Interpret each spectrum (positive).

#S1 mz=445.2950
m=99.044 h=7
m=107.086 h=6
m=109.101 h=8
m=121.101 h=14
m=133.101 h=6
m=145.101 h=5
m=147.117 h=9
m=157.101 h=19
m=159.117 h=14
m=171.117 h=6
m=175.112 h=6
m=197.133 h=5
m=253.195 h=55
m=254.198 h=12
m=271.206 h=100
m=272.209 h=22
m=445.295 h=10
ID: Ion formula C27H41O5+; adduct and structure open. Class: Steroids and steroid derivatives. RT 329 s.
Assigned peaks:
- 445.295 C27H41O5+ precursor
- 271.206 C19H27O+
- 253.195 C19H25+
- 197.133 C15H17+
- 175.112 C12H15O+
- 171.117 C13H15+
- 159.117 C12H15+
- 157.101 C12H13+
- 147.117 C11H15+
- 145.101 C11H13+
- 133.101 C10H13+
- 121.101 C9H13+
- 109.101 C8H13+
- 107.086 C8H11+
- 99.044 C5H7O2+

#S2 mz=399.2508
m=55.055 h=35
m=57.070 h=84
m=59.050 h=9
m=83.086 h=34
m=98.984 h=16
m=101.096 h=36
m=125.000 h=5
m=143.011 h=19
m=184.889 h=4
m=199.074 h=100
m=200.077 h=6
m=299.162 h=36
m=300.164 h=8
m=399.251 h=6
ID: Tri(butoxyethyl)phosphate, CCCCOCCOP(=O)(OCCOCCCC)OCCOCCCC; C18H39O7P, [M+H]+. No standard was run. Class: Organic phosphoric acids and derivatives. RT 332 s.
Candidates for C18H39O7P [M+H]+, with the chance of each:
- Tri(butoxyethyl)phosphate, CCCCOCCOP(=O)(OCCOCCCC)OCCOCCCC, p=0.97
- other, p=0.03
Assigned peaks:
- 399.251 C18H40O7P+ precursor
- 299.162 C12H28O6P+ from *OP(=O)(OCCOCCCC)OCCOCCCC
- 199.074 C6H16O5P+
- 143.011 C2H8O5P+
- 125.000 C2H6O4P+
- 101.096 C6H13O+ from *CCOCCCC
- 98.984 H4O4P+
- 83.086 C6H11+
- 59.050 C3H7O+
- 57.070 C4H9+ from *CCCC
- 55.055 C4H7+

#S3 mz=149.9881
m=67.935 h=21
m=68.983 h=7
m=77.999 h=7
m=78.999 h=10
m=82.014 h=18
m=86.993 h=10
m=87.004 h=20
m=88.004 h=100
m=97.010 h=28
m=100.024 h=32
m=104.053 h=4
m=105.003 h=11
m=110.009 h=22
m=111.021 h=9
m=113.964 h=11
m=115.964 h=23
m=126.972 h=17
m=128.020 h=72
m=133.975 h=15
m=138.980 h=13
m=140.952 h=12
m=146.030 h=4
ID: Unassigned. RT 334 s.

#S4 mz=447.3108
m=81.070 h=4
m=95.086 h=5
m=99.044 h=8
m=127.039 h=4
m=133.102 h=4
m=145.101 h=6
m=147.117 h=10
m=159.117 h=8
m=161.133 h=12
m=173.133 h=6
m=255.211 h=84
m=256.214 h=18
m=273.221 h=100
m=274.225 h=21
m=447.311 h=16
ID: Likely formula C27H42O5 ([M+H]+, ion C27H43O5+). Class: Steroids and steroid derivatives. RT 336 s.
Candidates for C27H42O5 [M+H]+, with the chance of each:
- CC1COC2(OC3CC4C5CCC6CC(O)CCC6(C)C5CCC4(C)C3C2C)C(O)C1=O, p=0.30
- CC1C2C(CC3C4CCC5CC(O)CCC5(C)C4CCC32C)OC12CCC(C(=O)O)CO2 (in silico), p=0.04
- other, p=0.66
Assigned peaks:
- 447.311 C27H43O5+ precursor
- 273.221 C19H29O+
- 255.211 C19H27+
- 173.133 C13H17+
- 161.133 C12H17+
- 159.117 C12H15+
- 147.117 C11H15+
- 145.101 C11H13+
- 133.102 C10H13+
- 127.039 C6H7O3+
- 99.044 C5H7O2+
- 95.086 C7H11+
- 81.070 C6H9+

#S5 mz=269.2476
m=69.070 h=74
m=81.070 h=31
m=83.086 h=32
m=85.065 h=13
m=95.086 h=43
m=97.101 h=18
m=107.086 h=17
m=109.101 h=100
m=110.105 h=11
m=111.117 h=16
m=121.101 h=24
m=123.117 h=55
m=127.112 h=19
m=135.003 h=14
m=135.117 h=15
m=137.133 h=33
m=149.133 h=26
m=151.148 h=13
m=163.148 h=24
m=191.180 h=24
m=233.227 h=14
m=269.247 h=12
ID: Likely formula C17H32O2 ([M+H]+, ion C17H33O2+). RT 338 s.
Candidates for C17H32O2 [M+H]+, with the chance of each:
- CC(O)CC1C(C)(O)CCC2C(C)(C)CCCC21C, p=0.16
- other, p=0.84
Assigned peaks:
- 269.247 C17H33O2+ precursor
- 233.227 C17H29+ loss of 2 H2O
- 191.180 C14H23+ loss of C3H10O2
- 151.148 C11H19+
- 137.133 C10H17+
- 135.117 C10H15+
- 127.112 C8H15O+
- 123.117 C9H15+
- 121.101 C9H13+
- 111.117 C8H15+
- 109.101 C8H13+
- 107.086 C8H11+
- 97.101 C7H13+
- 95.086 C7H11+
- 85.065 C5H9O+
- 83.086 C6H11+
- 81.070 C6H9+
- 69.070 C5H9+

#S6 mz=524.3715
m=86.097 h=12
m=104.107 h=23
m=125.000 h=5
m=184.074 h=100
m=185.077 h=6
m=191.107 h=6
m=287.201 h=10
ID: LPC 18:0, C26H54NO7P, [M+H]+; lysophosphatidylcholine by its class-specific fragments. RT 339 s.
Assigned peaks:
- 287.201 C19H27O2+
- 191.107 C12H15O2+
- 184.074 C5H15NO4P+
- 125.000 C2H6O4P+
- 104.107 C5H14NO+
- 86.097 C5H12N+

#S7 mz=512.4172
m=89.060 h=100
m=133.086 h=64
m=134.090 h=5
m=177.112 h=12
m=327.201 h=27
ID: Likely formula C26H54O8 ([M+NH4]+, ion C26H58NO8+). RT 351 s.
Candidates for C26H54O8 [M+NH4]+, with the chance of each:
- Dodecylheptaglycol, CCCCCCCCCCCCOCCOCCOCCOCCOCCOCCOCCO, p=0.30
- CCCCCCCCCCC(C)OCCOCCOCCOCCOCCOCCOCCO (in silico), p=0.05
- other, p=0.65
Assigned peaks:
- 327.201 C14H31O8+
- 177.112 C8H17O4+
- 133.086 C6H13O3+
- 89.060 C4H9O2+

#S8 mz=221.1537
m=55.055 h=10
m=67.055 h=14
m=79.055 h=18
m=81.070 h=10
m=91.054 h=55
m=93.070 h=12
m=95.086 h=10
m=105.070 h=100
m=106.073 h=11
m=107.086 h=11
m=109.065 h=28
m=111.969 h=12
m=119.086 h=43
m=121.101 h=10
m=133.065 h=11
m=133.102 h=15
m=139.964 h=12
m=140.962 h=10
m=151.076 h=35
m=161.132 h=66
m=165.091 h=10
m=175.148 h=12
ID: Ion formula C14H21O2+; adduct and structure open. RT 355 s.
Assigned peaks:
- 175.148 C13H19+ loss of CH2O2
- 165.091 C10H13O2+ loss of C4H8
- 161.132 C12H17+ loss of C2H4O2
- 151.076 C9H11O2+ loss of C5H10
- 133.102 C10H13+ loss of C4H8O2
- 133.065 C9H9O+ loss of C5H12O
- 121.101 C9H13+
- 119.086 C9H11+
- 109.065 C7H9O+
- 107.086 C8H11+
- 105.070 C8H9+
- 95.086 C7H11+
- 93.070 C7H9+
- 91.054 C7H7+
- 81.070 C6H9+
- 79.055 C6H7+
- 67.055 C5H7+
- 55.055 C4H7+

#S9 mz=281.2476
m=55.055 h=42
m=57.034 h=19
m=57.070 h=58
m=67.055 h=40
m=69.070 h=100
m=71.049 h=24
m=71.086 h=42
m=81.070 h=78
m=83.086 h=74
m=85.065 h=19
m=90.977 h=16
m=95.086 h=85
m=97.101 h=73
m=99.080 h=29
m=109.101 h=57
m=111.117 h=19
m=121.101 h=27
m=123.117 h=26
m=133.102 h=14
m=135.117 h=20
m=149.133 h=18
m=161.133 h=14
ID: Ion formula C18H33O2+; adduct and structure open. Class: Fatty Acyls. RT 356 s.
Assigned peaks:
- 149.133 C11H17+
- 135.117 C10H15+
- 133.102 C10H13+
- 123.117 C9H15+
- 121.101 C9H13+
- 111.117 C8H15+
- 109.101 C8H13+
- 99.080 C6H11O+
- 97.101 C7H13+
- 95.086 C7H11+
- 85.065 C5H9O+
- 83.086 C6H11+
- 81.070 C6H9+
- 71.086 C5H11+
- 71.049 C4H7O+
- 69.070 C5H9+
- 67.055 C5H7+
- 57.070 C4H9+
- 57.034 C3H5O+
- 55.055 C4H7+

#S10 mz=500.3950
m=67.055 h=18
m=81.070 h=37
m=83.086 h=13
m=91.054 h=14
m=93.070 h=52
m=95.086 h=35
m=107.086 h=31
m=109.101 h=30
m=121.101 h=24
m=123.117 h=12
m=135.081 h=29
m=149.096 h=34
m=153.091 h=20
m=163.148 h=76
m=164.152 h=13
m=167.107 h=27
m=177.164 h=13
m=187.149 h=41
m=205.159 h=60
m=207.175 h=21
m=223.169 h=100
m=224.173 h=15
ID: Likely formula C28H50O6 ([M+NH4]+, ion C28H54NO6+). RT 362 s.
Assigned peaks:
- 223.169 C14H23O2+
- 207.175 C14H23O+
- 205.159 C14H21O+
- 187.149 C14H19+
- 177.164 C13H21+
- 167.107 C10H15O2+
- 163.148 C12H19+
- 153.091 C9H13O2+
- 149.096 C10H13O+
- 135.081 C9H11O+
- 123.117 C9H15+
- 121.101 C9H13+
- 109.101 C8H13+
- 107.086 C8H11+
- 95.086 C7H11+
- 93.070 C7H9+
- 91.054 C7H7+
- 83.086 C6H11+
- 81.070 C6H9+
- 67.055 C5H7+

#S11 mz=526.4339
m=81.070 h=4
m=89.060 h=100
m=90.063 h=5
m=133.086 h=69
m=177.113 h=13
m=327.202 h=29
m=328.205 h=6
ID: Likely formula C27H56O8 ([M+NH4]+, ion C27H60NO8+). RT 370 s.
Candidates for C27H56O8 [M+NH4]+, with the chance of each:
- CCCCCCCCCCCCCOCCOCCOCCOCCOCCOCCOCCO, p=0.19
- CCCCCCCCCCCC(C)OCCOCCOCCOCCOCCOCCOCCO (in silico), p=0.10
- other, p=0.71
Assigned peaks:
- 327.202 C14H31O8+
- 81.070 C6H9+

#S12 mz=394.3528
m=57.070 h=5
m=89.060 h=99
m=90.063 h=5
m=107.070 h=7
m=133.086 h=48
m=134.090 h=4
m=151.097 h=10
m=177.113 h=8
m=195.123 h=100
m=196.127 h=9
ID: Likely formula C21H44O5 ([M+NH4]+, ion C21H48NO5+). Class: Organooxygen compounds. RT 372 s.
Candidates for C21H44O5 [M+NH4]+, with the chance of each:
- 2-[2-[2-(2-tridecoxyethoxy)ethoxy]ethoxy]ethanol, CCCCCCCCCCCCCOCCOCCOCCOCCO, p=0.13
- 2-[2-[2-(2-tridecan-7-yloxyethoxy)ethoxy]ethoxy]ethanol, CCCCCCC(CCCCCC)OCCOCCOCCOCCO, p=0.06
- CCCCCCCCCCCC(C)OCCOCCOCCOCCO (in silico), p=0.04
- other, p=0.77
Assigned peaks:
- 195.123 C8H19O5+
- 151.097 C6H15O4+
- 107.070 C4H11O3+
- 57.070 C4H9+

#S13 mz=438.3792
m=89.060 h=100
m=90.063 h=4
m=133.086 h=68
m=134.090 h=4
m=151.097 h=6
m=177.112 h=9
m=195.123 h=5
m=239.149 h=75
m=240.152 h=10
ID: Likely formula C23H48O6 ([M+NH4]+, ion C23H52NO6+). Class: Organooxygen compounds. RT 373 s.
Candidates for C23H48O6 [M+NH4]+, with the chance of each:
- 2-[2-[2-[2-(2-tridecoxyethoxy)ethoxy]ethoxy]ethoxy]ethanol, CCCCCCCCCCCCCOCCOCCOCCOCCOCCO, p=0.13
- CCCCCCCCCCCC(C)OCCOCCOCCOCCOCCO (in silico), p=0.08
- CCCCCCCC(CCCCC)OCCOCCOCCOCCOCCO, p=0.03
- other, p=0.76
Assigned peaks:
- 239.149 C10H23O6+
- 195.123 C8H19O5+
- 151.097 C6H15O4+

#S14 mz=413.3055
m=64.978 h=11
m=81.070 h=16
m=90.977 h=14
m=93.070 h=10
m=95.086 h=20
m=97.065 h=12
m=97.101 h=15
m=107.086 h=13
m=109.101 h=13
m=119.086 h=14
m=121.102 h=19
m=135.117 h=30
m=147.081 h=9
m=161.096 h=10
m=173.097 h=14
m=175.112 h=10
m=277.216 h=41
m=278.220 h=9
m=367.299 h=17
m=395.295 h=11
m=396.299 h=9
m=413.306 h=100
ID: Ion formula C27H41O3+; adduct and structure open. Class: Steroids and steroid derivatives. RT 374 s.
Assigned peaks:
- 413.306 C27H41O3+ precursor
- 395.295 C27H39O2+ loss of H2O
- 367.299 C26H39O+ loss of CH2O2
- 277.216 C18H29O2+
- 175.112 C12H15O+
- 173.097 C12H13O+
- 161.096 C11H13O+
- 147.081 C10H11O+
- 135.117 C10H15+
- 121.102 C9H13+
- 119.086 C9H11+
- 109.101 C8H13+
- 107.086 C8H11+
- 97.101 C7H13+
- 97.065 C6H9O+
- 95.086 C7H11+
- 93.070 C7H9+
- 81.070 C6H9+

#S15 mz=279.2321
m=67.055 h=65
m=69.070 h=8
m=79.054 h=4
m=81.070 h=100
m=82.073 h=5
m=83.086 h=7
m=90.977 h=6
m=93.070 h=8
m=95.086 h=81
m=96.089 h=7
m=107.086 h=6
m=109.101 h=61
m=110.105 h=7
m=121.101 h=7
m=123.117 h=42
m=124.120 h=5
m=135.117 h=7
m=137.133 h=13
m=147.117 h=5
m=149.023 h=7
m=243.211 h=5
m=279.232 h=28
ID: Ion formula C18H31O2+; adduct and structure open. Class: Fatty Acyls. RT 375 s.
Assigned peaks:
- 279.232 C18H31O2+ precursor
- 243.211 C18H27+ loss of 2 H2O
- 147.117 C11H15+
- 137.133 C10H17+
- 135.117 C10H15+
- 123.117 C9H15+
- 121.101 C9H13+
- 109.101 C8H13+
- 107.086 C8H11+
- 95.086 C7H11+
- 93.070 C7H9+
- 83.086 C6H11+
- 81.070 C6H9+
- 79.054 C6H7+
- 69.070 C5H9+
- 67.055 C5H7+

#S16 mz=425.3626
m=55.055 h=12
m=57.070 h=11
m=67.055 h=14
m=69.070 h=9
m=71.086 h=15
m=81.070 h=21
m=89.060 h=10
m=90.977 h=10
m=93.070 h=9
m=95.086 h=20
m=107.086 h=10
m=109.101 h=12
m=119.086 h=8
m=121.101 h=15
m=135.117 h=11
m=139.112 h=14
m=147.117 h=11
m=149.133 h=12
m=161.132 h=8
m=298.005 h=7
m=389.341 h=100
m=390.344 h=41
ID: Likely formula C26H48O4 ([M+H]+, ion C26H49O4+). Class: Fatty Acyls. RT 378 s.
Assigned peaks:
- 389.341 C26H45O2+ loss of 2 H2O
- 161.132 C12H17+
- 149.133 C11H17+
- 147.117 C11H15+
- 139.112 C9H15O+
- 135.117 C10H15+
- 121.101 C9H13+
- 119.086 C9H11+
- 109.101 C8H13+
- 107.086 C8H11+
- 95.086 C7H11+
- 93.070 C7H9+
- 81.070 C6H9+
- 71.086 C5H11+
- 69.070 C5H9+
- 67.055 C5H7+
- 57.070 C4H9+
- 55.055 C4H7+

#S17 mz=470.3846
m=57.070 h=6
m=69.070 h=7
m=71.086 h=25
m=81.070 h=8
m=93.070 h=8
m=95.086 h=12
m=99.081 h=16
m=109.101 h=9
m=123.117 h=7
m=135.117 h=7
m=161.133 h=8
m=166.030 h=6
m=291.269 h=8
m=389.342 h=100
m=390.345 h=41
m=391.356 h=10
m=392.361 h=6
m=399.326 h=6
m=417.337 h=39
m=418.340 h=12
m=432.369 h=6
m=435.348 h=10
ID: Likely formula C27H48O5 ([M+NH4]+, ion C27H52NO5+). RT 383 s.
Assigned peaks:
- 435.348 C27H47O4+ loss of H2O + NH3
- 432.369 C24H50NO5+ loss of C3H2
- 417.337 C27H45O3+ loss of 2 H2O + NH3
- 399.326 C27H43O2+ loss of H9NO3
- 391.356 C26H47O2+ loss of CH5NO3
- 389.342 C26H45O2+ loss of CH7NO3
- 291.269 C20H35O+
- 161.133 C12H17+
- 135.117 C10H15+
- 123.117 C9H15+
- 109.101 C8H13+
- 99.081 C6H11O+
- 95.086 C7H11+
- 93.070 C7H9+
- 81.070 C6H9+
- 71.086 C5H11+
- 69.070 C5H9+
- 57.070 C4H9+

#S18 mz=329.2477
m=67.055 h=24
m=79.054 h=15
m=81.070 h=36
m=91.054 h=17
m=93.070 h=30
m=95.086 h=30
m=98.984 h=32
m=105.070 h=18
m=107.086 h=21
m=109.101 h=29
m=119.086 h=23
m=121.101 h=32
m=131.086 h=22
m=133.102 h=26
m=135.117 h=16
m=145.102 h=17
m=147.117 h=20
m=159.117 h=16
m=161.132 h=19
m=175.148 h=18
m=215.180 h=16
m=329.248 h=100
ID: Ion formula C22H33O2+; adduct and structure open. Class: Fatty Acyls. RT 388 s.
Assigned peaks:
- 329.248 C22H33O2+ precursor
- 215.180 C16H23+
- 175.148 C13H19+
- 161.132 C12H17+
- 159.117 C12H15+
- 147.117 C11H15+
- 145.102 C11H13+
- 135.117 C10H15+
- 133.102 C10H13+
- 131.086 C10H11+
- 121.101 C9H13+
- 119.086 C9H11+
- 109.101 C8H13+
- 107.086 C8H11+
- 105.070 C8H9+
- 95.086 C7H11+
- 93.070 C7H9+
- 91.054 C7H7+
- 81.070 C6H9+
- 79.054 C6H7+
- 67.055 C5H7+

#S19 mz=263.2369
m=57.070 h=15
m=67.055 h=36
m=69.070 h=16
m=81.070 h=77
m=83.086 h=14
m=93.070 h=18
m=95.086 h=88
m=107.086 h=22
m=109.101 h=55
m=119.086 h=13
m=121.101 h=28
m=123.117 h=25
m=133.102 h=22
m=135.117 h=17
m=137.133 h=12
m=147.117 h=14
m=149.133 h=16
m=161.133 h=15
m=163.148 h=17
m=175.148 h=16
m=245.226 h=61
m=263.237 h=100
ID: Ion formula C18H31O+; adduct and structure open. Class: Fatty Acyls. RT 395 s.
Assigned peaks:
- 263.237 C18H31O+ precursor
- 245.226 C18H29+ loss of H2O
- 175.148 C13H19+ loss of C5H12O
- 163.148 C12H19+
- 161.133 C12H17+
- 149.133 C11H17+
- 147.117 C11H15+
- 137.133 C10H17+
- 135.117 C10H15+
- 133.102 C10H13+
- 123.117 C9H15+
- 121.101 C9H13+
- 119.086 C9H11+
- 109.101 C8H13+
- 107.086 C8H11+
- 95.086 C7H11+
- 93.070 C7H9+
- 83.086 C6H11+
- 81.070 C6H9+
- 69.070 C5H9+
- 67.055 C5H7+
- 57.070 C4H9+

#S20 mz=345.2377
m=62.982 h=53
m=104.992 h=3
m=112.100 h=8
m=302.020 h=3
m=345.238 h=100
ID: Not annotated. RT 397 s.

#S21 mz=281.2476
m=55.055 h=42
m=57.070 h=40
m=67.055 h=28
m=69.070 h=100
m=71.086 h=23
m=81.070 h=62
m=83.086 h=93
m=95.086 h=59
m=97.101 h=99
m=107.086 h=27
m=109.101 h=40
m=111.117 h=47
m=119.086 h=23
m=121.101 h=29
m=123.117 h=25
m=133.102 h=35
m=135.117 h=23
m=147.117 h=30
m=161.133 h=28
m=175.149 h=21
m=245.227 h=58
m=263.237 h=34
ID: Ion formula C18H33O2+; adduct and structure open. RT 397 s.
Assigned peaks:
- 263.237 C18H31O+ loss of H2O
- 245.227 C18H29+ loss of 2 H2O
- 147.117 C11H15+
- 135.117 C10H15+
- 133.102 C10H13+
- 123.117 C9H15+
- 121.101 C9H13+
- 119.086 C9H11+
- 111.117 C8H15+
- 109.101 C8H13+
- 107.086 C8H11+
- 97.101 C7H13+
- 95.086 C7H11+
- 83.086 C6H11+
- 81.070 C6H9+
- 71.086 C5H11+
- 69.070 C5H9+
- 67.055 C5H7+
- 57.070 C4H9+
- 55.055 C4H7+

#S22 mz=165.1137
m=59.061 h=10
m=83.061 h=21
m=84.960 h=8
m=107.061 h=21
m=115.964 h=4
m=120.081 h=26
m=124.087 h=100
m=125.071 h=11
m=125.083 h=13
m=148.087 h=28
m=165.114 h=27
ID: Ion formula C8H13N4+; adduct and structure open. RT 400 s.
Assigned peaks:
- 165.114 C8H13N4+ precursor
- 148.087 C8H10N3+ loss of NH3
- 125.083 C5H9N4+ loss of C3H4
- 124.087 C6H10N3+ loss of C2H3N
- 107.061 C6H7N2+ loss of C2H6N2
- 83.061 C4H7N2+ loss of C4H6N2
- 59.061 C2H7N2+

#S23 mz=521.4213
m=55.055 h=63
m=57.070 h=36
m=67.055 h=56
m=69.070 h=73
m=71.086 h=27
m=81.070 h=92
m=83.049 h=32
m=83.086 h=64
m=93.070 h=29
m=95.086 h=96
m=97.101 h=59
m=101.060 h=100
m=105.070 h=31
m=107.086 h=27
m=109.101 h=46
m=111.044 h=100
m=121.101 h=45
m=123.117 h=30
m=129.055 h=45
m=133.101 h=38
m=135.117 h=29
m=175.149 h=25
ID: Level 4: C32H56O5 | [M+H]+. RT 408 s.
Assigned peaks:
- 175.149 C13H19+
- 135.117 C10H15+
- 133.101 C10H13+
- 129.055 C6H9O3+
- 123.117 C9H15+
- 121.101 C9H13+
- 111.044 C6H7O2+
- 109.101 C8H13+
- 107.086 C8H11+
- 105.070 C8H9+
- 101.060 C5H9O2+
- 97.101 C7H13+
- 95.086 C7H11+
- 93.070 C7H9+
- 83.086 C6H11+
- 83.049 C5H7O+
- 81.070 C6H9+
- 71.086 C5H11+
- 69.070 C5H9+
- 67.055 C5H7+
- 57.070 C4H9+
- 55.055 C4H7+

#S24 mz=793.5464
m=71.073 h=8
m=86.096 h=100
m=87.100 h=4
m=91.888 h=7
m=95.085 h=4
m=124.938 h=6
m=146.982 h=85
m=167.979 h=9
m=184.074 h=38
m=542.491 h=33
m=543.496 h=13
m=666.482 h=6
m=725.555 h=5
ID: Not annotated. RT 412 s.

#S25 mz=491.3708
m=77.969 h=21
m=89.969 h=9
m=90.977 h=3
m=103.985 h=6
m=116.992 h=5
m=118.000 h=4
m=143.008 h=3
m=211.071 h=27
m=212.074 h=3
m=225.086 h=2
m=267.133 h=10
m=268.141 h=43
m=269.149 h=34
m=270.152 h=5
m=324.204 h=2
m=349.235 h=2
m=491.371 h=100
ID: No annotation. RT 412 s.

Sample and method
Source: Homo sapiens
Instrument: Q Exactive
Study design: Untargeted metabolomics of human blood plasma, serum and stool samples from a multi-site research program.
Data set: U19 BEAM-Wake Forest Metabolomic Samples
